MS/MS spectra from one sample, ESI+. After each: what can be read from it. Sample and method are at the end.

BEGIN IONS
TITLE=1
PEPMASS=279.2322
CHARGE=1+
67.0547 73 C5H7+
69.0703 15 C5H9+
81.0702 98 C6H9+ (C12H22O2 lost)
83.0858 12 C6H11+ (C12H20O2 lost)
91.0544 13 C7H7+ (C11H24O2 lost)
93.0701 17 C7H9+ (C11H22O2 lost)
95.0857 100 C7H11+ (C11H20O2 lost)
105.0702 11 C8H9+ (C10H22O2 lost)
107.0858 15 C8H11+ (C10H20O2 lost)
109.1015 47 C8H13+ (C10H18O2 lost)
121.1016 17
123.1173 28 C9H15+ (C9H16O2 lost)
133.0654 17 C9H9O+ (C9H22O lost)
135.1173 14 C10H15+ (C8H16O2 lost)
137.0603 10 C8H9O2+ (C10H22 lost)
137.1331 15 C10H17+ (C8H14O2 lost)
149.0238 12
232.0794 25
239.1645 30
250.0358 62
265.0594 11
279.2323 29 C18H31O2+ precursor
END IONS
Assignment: Composition C18H31O2+; not identified further. Class: Fatty Acyls. Confidence 1.00. tR 306 s.

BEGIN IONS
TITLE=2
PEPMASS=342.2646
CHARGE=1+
55.0548 21 C4H7+
67.0546 35 C5H7+
69.0703 37 C5H9+
71.0859 89 C5H11+
79.0545 25 C6H7+
81.0701 48 C6H9+
83.0857 36 C6H11+
93.0700 41 C7H9+
95.0857 46 C7H11+
97.1014 59 C7H13+
99.0806 100 C6H11O+
107.0858 54 C8H11+
109.1015 33 C8H13+
121.1016 26
125.0966 80 C8H13O+
135.1173 23 C10H15+
145.1016 22 C11H13+ (C8H23NO4 lost)
151.1121 26 C10H15O+ (C9H21NO3 lost)
203.1286 57 C10H19O4+ (C9H17N lost)
275.2010 22 C18H27O2+ (CH9NO2 lost)
277.2166 59 C18H29O2+ (CH7NO2 lost)
309.2427 26
END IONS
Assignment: Ion formula probably C19H36NO4+. Confidence 0.75. tR 307 s.

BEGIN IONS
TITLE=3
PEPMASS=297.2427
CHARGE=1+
67.0546 54 C5H7+
69.0702 29 C5H9+
81.0701 86 C6H9+
83.0857 21 C6H11+
93.0700 25 C7H9+
95.0856 100 C7H11+
97.1013 18 C7H13+
107.0857 25 C8H11+ (C10H22O3 lost)
109.1015 65 C8H13+ (C10H20O3 lost)
121.1015 33
123.1172 31 C9H15+ (C9H18O3 lost)
133.1016 15 C10H13+ (C8H20O3 lost)
135.1173 25 C10H15+ (C8H18O3 lost)
137.1330 14 C10H17+ (C8H16O3 lost)
147.1172 16 C11H15+ (C7H18O3 lost)
149.1328 12 C11H17+ (C7H16O3 lost)
161.1326 15 C12H17+ (C6H16O3 lost)
243.2109 13 C18H27+ (3 H2O lost)
261.2216 28 C18H29O+ (2 H2O lost)
279.2321 78 C18H31O2+ (H2O lost)
280.2355 20
297.2427 38 C18H33O3+ precursor
END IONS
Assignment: Composition C18H33O3+; not identified further. Confidence 1.00. tR 309 s.

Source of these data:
Organism or sample type: Mus musculus
Instrument: Q-Exactive
Material: feces
Genotype: Apoe knockout
Dataset: ApoEKO IHC mousegut
Repository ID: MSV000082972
